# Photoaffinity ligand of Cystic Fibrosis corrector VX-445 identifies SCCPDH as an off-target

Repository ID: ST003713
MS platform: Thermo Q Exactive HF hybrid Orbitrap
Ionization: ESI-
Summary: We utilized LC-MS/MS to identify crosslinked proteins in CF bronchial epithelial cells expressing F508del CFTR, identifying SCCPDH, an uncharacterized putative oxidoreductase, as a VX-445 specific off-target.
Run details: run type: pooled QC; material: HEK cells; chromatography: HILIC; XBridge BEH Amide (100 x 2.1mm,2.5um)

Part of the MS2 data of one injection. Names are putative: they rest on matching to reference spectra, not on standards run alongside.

spec = Spectrum(id=1, precursorMz=128.0344, z="1-", rtS=468, collisionEnergy=30, productMz=[76.9808, 82.0297, 101.0315, 128.0347], intensity=[0.017, 0.048, 0.017, 1.000], ann=["", "C4H4NO- (CH2O2 lost)", "", "C5H6NO3- precursor"])
Interpretation: The ion is C5H6NO3-.

spec = Spectrum(id=2, precursorMz=191.0191, z="1-", rtS=470, collisionEnergy=30, productMz=[72.9932, 73.0295, 85.0296, 87.0088, 102.9483, 111.0081, 117.0185, 129.0188, 146.9384, 154.9985, 170.9878, 173.0089, 191.0193], intensity=[0.049, 0.048, 0.294, 0.274, 0.158, 1.000, 0.060, 0.079, 0.050, 0.069, 0.053, 0.082, 0.093], ann=["", "", "C4H5O2-", "C3H3O3-", "", "C5H3O3- (CH4O4 lost)", "", "C5H5O4- (CH2O3 lost)", "", "", "", "C6H5O6- (H2O lost)", "C6H7O7- precursor"])
Interpretation: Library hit: Citric acid; C6H8O7; [M-H]-; O=C(O)C(O)(CC(=O)O)CC(=O)O. Isomers are not excluded. Belongs to Carboxylic acids and derivatives.

spec = Spectrum(id=3, precursorMz=245.0431, z="1-", rtS=473, collisionEnergy=30, productMz=[78.9590, 152.9950, 171.0057, 245.0429], intensity=[0.364, 0.742, 0.319, 1.000], ann=["O3P-", "C3H6O5P- (C3H8O3 lost)", "C3H8O6P- (C3H6O2 lost)", "C6H14O8P- precursor"])
Interpretation: The ion is C6H14O8P-.

spec = Spectrum(id=4, precursorMz=302.1012, z="1-", rtS=479, collisionEnergy=30, productMz=[78.9587, 110.0238, 152.9951, 168.0424, 242.0798], intensity=[0.136, 0.040, 0.078, 0.212, 1.000], ann=["O3P-", "C5H4NO2-", "C3H6O5P-", "C4H11NO4P-", "C7H17NO6P- (C2H4O2 lost)"])
Interpretation: The ion is C9H21NO8P-. Class: Organic phosphoric acids and derivatives.
Structure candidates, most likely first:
28% Glycero-3-phosphocholine, C[N+](C)(C)CCOP(=O)([O-])OCC(O)CO as [M+HCOO]-
9% CN(C)CCOP(=O)(O)OCC(O)CO as [M+CH3COO]-
5% beta-glycerylphosphocholine, C[N+](C)(C)CCOP(=O)([O-])OC(CO)CO as [M+HCOO]-
58% something else

spec = Spectrum(id=5, precursorMz=242.0798, z="1-", rtS=480, collisionEnergy=30, productMz=[78.9591, 152.9953, 168.0426, 171.0062, 242.0797], intensity=[0.773, 0.202, 0.650, 0.047, 1.000], ann=["O3P-", "C3H6O5P- (C4H11NO lost)", "C4H11NO4P- (C3H6O2 lost)", "C3H8O6P- (C4H9N lost)", "C7H17NO6P- precursor"])
Interpretation: The ion is C7H17NO6P-.

spec = Spectrum(id=6, precursorMz=383.1145, z="1-", rtS=486, collisionEnergy=30, productMz=[134.0466, 188.0378, 383.1134], intensity=[1.000, 0.069, 0.243], ann=["", "C7H10NO3S-", "C14H19N6O5S- precursor"])
Interpretation: Best structure, with high confidence: S-adenosylhomocysteine, Nc1ncnc2c1ncn2C1OC(CSCCC(N)C(=O)O)C(O)C1O (C14H20N6O5S, [M-H]-). Class: 5'-deoxyribonucleosides.
Structure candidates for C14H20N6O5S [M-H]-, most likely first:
95% S-adenosylhomocysteine, Nc1ncnc2c1ncn2C1OC(CSCCC(N)C(=O)O)C(O)C1O
5% something else

spec = Spectrum(id=7, precursorMz=214.0483, z="1-", rtS=493, collisionEnergy=30, productMz=[78.9590, 140.0110, 152.9950, 214.0482], intensity=[0.746, 1.000, 0.271, 0.819], ann=["O3P-", "C2H7NO4P- (C3H6O2 lost)", "C3H6O5P- (C2H7NO lost)", "C5H13NO6P- precursor"])
Interpretation: The ion is C5H13NO6P-. Class: Glycerophospholipids.

spec = Spectrum(id=8, precursorMz=272.0889, z="1-", rtS=498, collisionEnergy=30, productMz=[58.0296, 74.0247, 86.0247, 99.0563, 128.0345, 143.0454, 146.0452, 179.0455, 210.0880, 254.0784, 272.0891], intensity=[0.111, 0.149, 0.091, 0.196, 0.518, 1.000, 0.066, 0.115, 0.209, 0.100, 0.145], ann=["C2H4NO-", "C2H4NO2-", "C3H4NO2-", "C4H7N2O-", "C5H6NO3-", "C5H7N2O3-", "C5H8NO4-", "C8H7N2O3- (C2H7NO3 lost)", "C9H12N3O3- (CH2O3 lost)", "C10H12N3O5- (H2O lost)", "C10H14N3O6- precursor"])
Interpretation: The ion is C10H14N3O6-. Class: Carboxylic acids and derivatives.

spec = Spectrum(id=9, precursorMz=133.0135, z="1-", rtS=498, collisionEnergy=30, productMz=[71.0138, 72.9930, 89.0244, 115.0028, 133.0133], intensity=[0.766, 0.168, 0.089, 1.000, 0.182], ann=["C3H3O2- (CH2O3 lost)", "C2HO3- (C2H4O2 lost)", "C3H5O3- (CO2 lost)", "C4H3O4- (H2O lost)", "C4H5O5- precursor"])
Interpretation: The ion is C4H5O5-.

spec = Spectrum(id=10, precursorMz=167.9966, z="1-", rtS=499, collisionEnergy=30, productMz=[71.0137, 78.9589, 80.9650, 86.0248, 96.9696, 132.9901, 150.9698, 167.9965], intensity=[0.582, 0.602, 1.000, 0.188, 0.251, 0.043, 0.588, 0.935], ann=["C3H3O2- (H3NO3S lost)", "", "HO3S- (C3H5NO2 lost)", "C3H4NO2- (H2O3S lost)", "", "", "C3H3O5S- (NH3 lost)", "C3H6NO5S- precursor"])
Interpretation: Best structure, with high confidence: cysteic acid, NC(CS(=O)(=O)O)C(=O)O (C3H7NO5S, [M-H]-). Class: Carboxylic acids and derivatives.
Structure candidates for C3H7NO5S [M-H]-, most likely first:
98% cysteic acid, NC(CS(=O)(=O)O)C(=O)O
2% something else

spec = Spectrum(id=11, precursorMz=191.0191, z="1-", rtS=500, collisionEnergy=30, productMz=[57.0344, 72.9928, 73.0294, 85.0294, 87.0087, 102.9485, 111.0080, 117.0188, 129.0187, 146.9382, 154.9983, 173.0083, 191.0190], intensity=[0.043, 0.083, 0.101, 0.385, 0.227, 0.199, 1.000, 0.112, 0.104, 0.051, 0.095, 0.101, 0.121], ann=["C3H5O-", "", "", "C4H5O2-", "C3H3O3-", "", "C5H3O3- (CH4O4 lost)", "", "C5H5O4- (CH2O3 lost)", "", "", "C6H5O6- (H2O lost)", "C6H7O7- precursor"])
Interpretation: Level 2: Citric acid | C6H8O7 | [M-H]- | O=C(O)CC(O)(CC(=O)O)C(=O)O Alternative with the same formula: Isocitric acid (O=C(O)CC(C(=O)O)C(O)C(=O)O). Class: Organic acids and derivatives > Carboxylic acids and derivatives.

spec = Spectrum(id=12, precursorMz=346.0557, z="1-", rtS=501, collisionEnergy=30, productMz=[78.9590, 96.9695, 134.0464, 211.0012, 346.0559], intensity=[1.000, 0.288, 0.122, 0.054, 0.657], ann=["O3P-", "H2O4P-", "", "", "C10H13N5O7P- precursor"])
Interpretation: C10H14N5O7P, seen as [M-H]-. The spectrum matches adenosine 5'-monophosphate, Nc1ncnc2c1ncn2C1OC(COP(=O)(O)O)C(O)C1O (MSI level 2). Ambiguous: 3'-AMP (Nc1ncnc2c1ncn2C1OC(CO)C(OP(=O)(O)O)C1O) fits too. Belongs to Nucleosides, nucleotides, and analogues > Purine nucleotides.

spec = Spectrum(id=13, precursorMz=171.0058, z="1-", rtS=501, collisionEnergy=30, productMz=[78.9589, 96.9694, 171.0057], intensity=[1.000, 0.069, 0.115], ann=["O3P- (C3H8O3 lost)", "H2O4P- (C3H6O2 lost)", "C3H8O6P- precursor"])
Interpretation: Likely formula C3H9O6P ([M-H]-, ion C3H8O6P-).
Structure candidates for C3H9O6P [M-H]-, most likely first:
48% Glycerol 3-phosphate, O=P(O)(O)OCC(O)CO
23% Glycerol 2-phosphate, O=P(O)(O)OC(CO)CO
29% something else

spec = Spectrum(id=14, precursorMz=275.0886, z="1-", rtS=502, collisionEnergy=30, productMz=[102.0559, 127.0504, 128.0346, 146.0453, 169.0976, 239.0685, 246.9840, 257.0776, 275.0887], intensity=[0.188, 0.106, 1.000, 0.532, 0.057, 0.052, 0.042, 0.145, 0.408], ann=["C4H8NO2-", "C5H7N2O2-", "C5H6NO3-", "C5H8NO4-", "C8H13N2O2-", "C10H11N2O5- (2 H2O lost)", "", "C10H13N2O6- (H2O lost)", "C10H15N2O7- precursor"])
Interpretation: The ion is C10H15N2O7-. Class: Carboxylic acids and derivatives.

spec = Spectrum(id=15, precursorMz=414.0437, z="1-", rtS=503, collisionEnergy=30, productMz=[78.9591, 96.9696, 134.0467, 211.0011, 346.0557, 368.0389], intensity=[0.610, 0.177, 0.176, 0.074, 1.000, 0.180], ann=["O3P-", "H2O4P-", "", "", "", "C10H12N5NaO7P- (CH2O2 lost)"])
Interpretation: The ion is C11H14N5NaO9P-. Class: Purine nucleotides. This ion alone may not settle the call.

spec = Spectrum(id=16, precursorMz=293.0815, z="1-", rtS=503, collisionEnergy=30, productMz=[70.0289, 114.0553, 114.1275, 120.0115, 134.0275, 158.0450, 172.0614, 206.0488, 206.0697, 293.0812], intensity=[0.083, 0.221, 0.088, 0.454, 0.914, 0.634, 0.201, 0.400, 0.093, 1.000], ann=["C3H4NO-", "C5H8NO2-", "C7H16N-", "C3H6NO2S-", "C4H8NO2S-", "C6H8NO4-", "C7H10NO4-", "C7H12NO4S- (C3H5NO2 lost)", "", "C10H17N2O6S- precursor"])
Interpretation: The ion is C10H17N2O6S-. Class: Carboxylic acids and derivatives.

spec = Spectrum(id=17, precursorMz=693.1202, z="1-", rtS=503, collisionEnergy=30, productMz=[78.9589, 96.9695, 346.0560], intensity=[0.449, 0.142, 1.000], ann=["O3P-", "H2O4P-", ""])
Interpretation: The ion is C20H27N10O14P2-. Class: Purine nucleotides.

spec = Spectrum(id=18, precursorMz=168.0424, z="1-", rtS=510, collisionEnergy=30, productMz=[78.9589], intensity=[1.000], ann=["O3P- (C4H11NO lost)"])
Interpretation: The ion is C4H11NO4P-. This ion alone may not settle the call.

spec = Spectrum(id=19, precursorMz=347.0398, z="1-", rtS=522, collisionEnergy=30, productMz=[78.9590, 96.9695, 135.0303, 150.9795, 211.0010, 230.8545, 248.8657, 310.8221, 347.0397], intensity=[1.000, 0.429, 0.188, 0.046, 0.086, 0.043, 0.070, 0.125, 0.701], ann=["O3P- metaphosphate", "H2O4P- dihydrogen phosphate", "", "C3H4O5P-", "", "", "", "", "C10H12N4O8P- precursor"])
Interpretation: C10H13N4O8P, seen as [M-H]-. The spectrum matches Inosine-5'-monophosphate, O=c1[nH]cnc2c1ncn2C1OC(COP(=O)(O)O)C(O)C1O (MSI level 2). Compound class: Purine nucleotides.

spec = Spectrum(id=20, precursorMz=326.9886, z="1-", rtS=526, collisionEnergy=30, productMz=[78.9591, 96.9695, 229.0119, 242.9857], intensity=[0.300, 1.000, 0.581, 0.317], ann=["O3P-", "H2O4P-", "C5H10O8P- (H3PO4 lost)", ""])
Interpretation: The ion is C5H13O12P2-.

spec = Spectrum(id=21, precursorMz=275.0888, z="1-", rtS=526, collisionEnergy=30, productMz=[58.0214, 102.0559, 128.0344, 146.0450, 195.0755, 239.0686, 254.9874, 275.0895], intensity=[0.051, 0.256, 1.000, 0.844, 0.071, 0.121, 0.094, 0.222], ann=["", "C4H8NO2-", "C5H6NO3-", "C5H8NO4-", "C9H11N2O3- (CH4O4 lost)", "C10H11N2O5- (2 H2O lost)", "", "C10H15N2O7- precursor"])
Interpretation: The ion is C10H15N2O7-. Class: Carboxylic acids and derivatives.

spec = Spectrum(id=22, precursorMz=229.0117, z="1-", rtS=528, collisionEnergy=30, productMz=[78.9590, 96.9695, 138.9794, 229.0124], intensity=[0.576, 1.000, 0.141, 0.067], ann=["O3P-", "H2O4P-", "C2H4O5P- (C3H6O3 lost)", "C5H10O8P- precursor"])
Interpretation: The ion is C5H10O8P-.

spec = Spectrum(id=23, precursorMz=273.0383, z="1-", rtS=538, collisionEnergy=30, productMz=[78.9590, 96.9694, 232.9848, 255.0281, 273.0380], intensity=[0.368, 1.000, 0.047, 0.081, 0.241], ann=["O3P-", "H2O4P-", "", "C7H12O8P- (H2O lost)", "C7H14O9P- precursor"])
Interpretation: Likely formula C7H15O9P ([M-H]-, ion C7H14O9P-).

spec = Spectrum(id=24, precursorMz=398.0259, z="1-", rtS=539, collisionEnergy=30, productMz=[78.9591, 96.9695, 222.7482, 244.2058, 300.0493, 324.1917], intensity=[0.675, 0.355, 0.181, 0.153, 1.000, 0.156], ann=["O3P-", "H2O4P-", "", "", "C8H15NO9P- (H3PO4 lost)", ""])
Interpretation: The ion is C8H18NO13P2-.

spec = Spectrum(id=25, precursorMz=300.0490, z="1-", rtS=540, collisionEnergy=30, productMz=[78.9590, 96.9696, 199.0009, 300.0490], intensity=[1.000, 0.500, 0.081, 0.386], ann=["O3P-", "H2O4P-", "C4H8O7P-", "C8H15NO9P- precursor"])
Interpretation: The ion is C8H15NO9P-. Class: Organooxygen compounds.
